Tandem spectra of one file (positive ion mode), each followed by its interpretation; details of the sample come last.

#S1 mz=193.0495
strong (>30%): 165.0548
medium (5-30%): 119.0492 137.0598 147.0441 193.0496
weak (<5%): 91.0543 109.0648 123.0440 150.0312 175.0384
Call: The ion is C10H9O4+. Estimated probability 1.00. Elutes at 554 s.
Assigned peaks: 193.0496 = C10H9O4+ (precursor); 165.0548 = C9H9O3+ (loss of CO); 147.0441 = C9H7O2+ (loss of CH2O2); 137.0598 = C8H9O2+ (loss of C2O2); 119.0492 = C8H7O+ (loss of C2H2O3)

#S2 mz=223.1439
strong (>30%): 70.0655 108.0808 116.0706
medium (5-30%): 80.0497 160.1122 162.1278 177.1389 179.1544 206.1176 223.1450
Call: The ion is C12H19N2O2+. Likely class: Carboxylic acids and derivatives. Estimated probability 0.99. Elutes at 537 s.
Assigned peaks: 223.1450 = C12H19N2O2+ (precursor); 206.1176 = C12H16NO2+ (loss of NH3); 179.1544 = C11H19N2+ (loss of CO2); 177.1389 = C11H17N2+ (loss of CH2O2); 162.1278 = C11H16N+ (loss of CH3NO2); 160.1122 = C11H14N+ (loss of CH5NO2); 116.0706 = C5H10NO2+; 108.0808 = C7H10N+; 80.0497 = C5H6N+; 70.0655 = C4H8N+

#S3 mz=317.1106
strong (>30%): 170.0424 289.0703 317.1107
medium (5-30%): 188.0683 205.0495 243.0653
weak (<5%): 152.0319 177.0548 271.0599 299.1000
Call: C14H18N2NaO5+; most likely C14H18N2O5 as [M+Na]+. No structure assigned. Likely class: Carboxylic acids and derivatives. Estimated probability 0.99. Elutes at 540 s.
Assigned peaks: 317.1107 = C14H18N2NaO5+ (precursor); 299.1000 = C14H16N2NaO4+ (loss of H2O); 243.0653 = C14H11O4+ (loss of H7N2NaO); 205.0495 = C11H9O4+; 188.0683 = C9H11NNaO2+; 177.0548 = C10H9O3+; 170.0424 = C5H9NNaO4+; 152.0319 = C5H7NNaO3+
Candidates for C14H18N2O5 [M+Na]+, with the chance of each: CC(=O)NC(CO)C(=O)NC(Cc1ccccc1)C(=O)O 43%; Glutamylphenylalanine, NC(CCC(=O)NC(Cc1ccccc1)C(=O)O)C(=O)O 4%; other 53%

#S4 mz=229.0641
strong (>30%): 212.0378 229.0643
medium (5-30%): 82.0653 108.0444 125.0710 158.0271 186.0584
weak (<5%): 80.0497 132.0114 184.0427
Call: The ion is C9H13N2O3S+. Likely class: Carboxylic acids and derivatives. Estimated probability 0.99. Elutes at 554 s.
Assigned peaks: 229.0643 = C9H13N2O3S+ (precursor); 212.0378 = C9H10NO3S+ (loss of NH3); 186.0584 = C8H12NO2S+ (loss of HNCO); 158.0271 = C6H8NO2S+ (loss of C3H5NO); 132.0114 = C4H6NO2S+ (loss of C5H7NO); 125.0710 = C6H9N2O+; 108.0444 = C6H6NO+; 82.0653 = C5H8N+

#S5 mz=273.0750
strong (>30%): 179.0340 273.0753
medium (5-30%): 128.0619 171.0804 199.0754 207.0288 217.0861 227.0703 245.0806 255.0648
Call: The ion is C15H13O5+. Estimated probability 0.98. Elutes at 546 s.
Assigned peaks: 273.0753 = C15H13O5+ (precursor); 255.0648 = C15H11O4+ (loss of H2O); 245.0806 = C14H13O4+ (loss of CO); 227.0703 = C14H11O3+ (loss of CH2O2); 217.0861 = C13H13O3+ (loss of C2O2); 207.0288 = C10H7O5+ (loss of C5H6); 199.0754 = C13H11O2+ (loss of C2H2O3); 179.0340 = C9H7O4+ (loss of C6H6O); 171.0804 = C12H11O+; 128.0619 = C10H8+•
Candidates for C15H12O5 [M+H]+, with the chance of each: Cc1c(-c2cc3cccc(O)c3o2)oc(=O)c(C)c1O 7%; Cc1c(-c2cc3cc(O)ccc3o2)oc(=O)c(C)c1O 5%; CC1=C2C(COC3=CC=C4C=CC(=O)OC4C32)OC1=O 4%; Cc1c(-c2cc3ccc(O)cc3o2)oc(=O)c(C)c1O 4%; other 80%

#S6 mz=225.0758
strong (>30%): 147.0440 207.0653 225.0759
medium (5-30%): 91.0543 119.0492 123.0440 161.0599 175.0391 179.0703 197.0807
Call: C11H13O5+; most likely C11H12O5 as [M+H]+. No structure assigned. Estimated probability 0.81. Elutes at 562 s.
Assigned peaks: 225.0759 = C11H13O5+ (precursor); 207.0653 = C11H11O4+ (loss of H2O); 197.0807 = C10H13O4+ (loss of CO); 179.0703 = C10H11O3+ (loss of CH2O2); 175.0391 = C10H7O3+ (loss of CH6O2); 161.0599 = C10H9O2+ (loss of CH2O2 + H2O); 147.0440 = C9H7O2+ (loss of C2H6O3); 123.0440 = C7H7O2+; 119.0492 = C8H7O+; 91.0543 = C7H7+

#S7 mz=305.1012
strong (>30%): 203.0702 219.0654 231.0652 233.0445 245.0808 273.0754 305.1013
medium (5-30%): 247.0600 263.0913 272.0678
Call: Best ion formula, uncertain: C16H17O6+. Estimated probability 0.86. Elutes at 554 s.
Assigned peaks: 305.1013 = C16H17O6+ (precursor); 273.0754 = C15H13O5+ (loss of CH4O); 272.0678 = C15H12O5+•; 263.0913 = C14H15O5+ (loss of C2H2O); 247.0600 = C13H11O5+ (loss of C3H6O); 245.0808 = C14H13O4+ (loss of C2H4O2); 233.0445 = C12H9O5+ (loss of C4H8O); 231.0652 = C13H11O4+ (loss of C3H6O2); 219.0654 = C12H11O4+ (loss of C4H6O2); 203.0702 = C12H11O3+

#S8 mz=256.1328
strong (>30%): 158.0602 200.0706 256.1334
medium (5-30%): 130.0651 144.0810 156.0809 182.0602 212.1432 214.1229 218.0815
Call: The ion is C16H18NO2+. Estimated probability 0.99. Elutes at 541 s.
Assigned peaks: 256.1334 = C16H18NO2+ (precursor); 214.1229 = C14H16NO+ (loss of C2H2O); 212.1432 = C15H18N+ (loss of CO2); 200.0706 = C12H10NO2+ (loss of C4H8); 182.0602 = C12H8NO+ (loss of C4H10O); 158.0602 = C10H8NO+ (loss of C6H10O); 156.0809 = C11H10N+; 144.0810 = C10H10N+; 130.0651 = C9H8N+
Candidates for C16H17NO2 [M+H]+, with the chance of each: 3-acetonylidene-7-prenylindolin-2-one, CC(=O)C=C1C(=O)Nc2c(CC=C(C)C)cccc21 8%; 3-[7-(3-methylbut-2-enyl)-1H-indol-3-yl]prop-2-enoic acid, CC(C)=CCc1cccc2c(C=CC(=O)O)c[nH]c12 5%; other 87%

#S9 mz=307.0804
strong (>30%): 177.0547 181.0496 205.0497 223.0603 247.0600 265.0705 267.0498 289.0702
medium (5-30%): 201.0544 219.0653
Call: Best ion formula, uncertain: C15H15O7+. Estimated probability 0.69. Elutes at 543 s.
Assigned peaks: 289.0702 = C15H13O6+ (loss of H2O); 267.0498 = C12H11O7+ (loss of C3H4); 265.0705 = C13H13O6+ (loss of C2H2O); 247.0600 = C13H11O5+ (loss of C2H4O2); 223.0603 = C11H11O5+ (loss of C4H4O2); 219.0653 = C12H11O4+ (loss of C3H4O3); 205.0497 = C11H9O4+; 201.0544 = C12H9O3+; 181.0496 = C9H9O4+; 177.0547 = C10H9O3+
Candidates for C15H14O7 [M+H]+, with the chance of each: COC1CC(c2c(O)cc3cc(C)oc(=O)c3c2O)OC1=O 33%; other 67%

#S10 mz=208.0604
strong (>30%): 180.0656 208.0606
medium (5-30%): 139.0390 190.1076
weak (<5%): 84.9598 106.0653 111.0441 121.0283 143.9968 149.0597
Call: The ion is C10H10NO4+. Estimated probability 0.99. Elutes at 551 s.
Assigned peaks: 208.0606 = C10H10NO4+ (precursor); 180.0656 = C9H10NO3+ (loss of CO); 149.0597 = C9H9O2+ (loss of CHNO2); 139.0390 = C7H7O3+ (loss of C3H3NO); 121.0283 = C7H5O2+ (loss of C3H5NO2)

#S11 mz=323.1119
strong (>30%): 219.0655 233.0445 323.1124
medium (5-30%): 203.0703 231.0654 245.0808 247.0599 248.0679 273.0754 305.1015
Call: The ion is C16H19O7+. Estimated probability 0.95. Elutes at 555 s.
Assigned peaks: 323.1124 = C16H19O7+ (precursor); 305.1015 = C16H17O6+ (loss of H2O); 273.0754 = C15H13O5+ (loss of CH6O2); 248.0679 = C13H12O5+•; 247.0599 = C13H11O5+ (loss of C3H8O2); 245.0808 = C14H13O4+ (loss of C2H6O3); 233.0445 = C12H9O5+ (loss of C4H10O2); 231.0654 = C13H11O4+ (loss of C3H8O3); 219.0655 = C12H11O4+; 203.0703 = C12H11O3+

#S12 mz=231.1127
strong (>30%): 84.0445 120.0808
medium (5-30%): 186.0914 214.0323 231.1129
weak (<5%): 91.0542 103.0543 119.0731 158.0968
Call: The ion is C13H15N2O2+. Estimated probability 1.00. Elutes at 557 s.
Assigned peaks: 231.1129 = C13H15N2O2+ (precursor); 186.0914 = C12H12NO+ (loss of CH3NO); 120.0808 = C8H10N+; 84.0445 = C4H6NO+

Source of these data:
Sample origin: Penicillium
Mass spectrometer: Q Exactive
Study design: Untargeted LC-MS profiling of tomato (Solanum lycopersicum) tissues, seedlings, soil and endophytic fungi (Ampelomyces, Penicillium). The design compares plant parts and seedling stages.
This injection: extract: methanol-water (1:1); method: Scherzo column, positive ESI, Q Exactive; material: fungal Filtrate
Project: Tomato Endophyte Positive Mode
Accession: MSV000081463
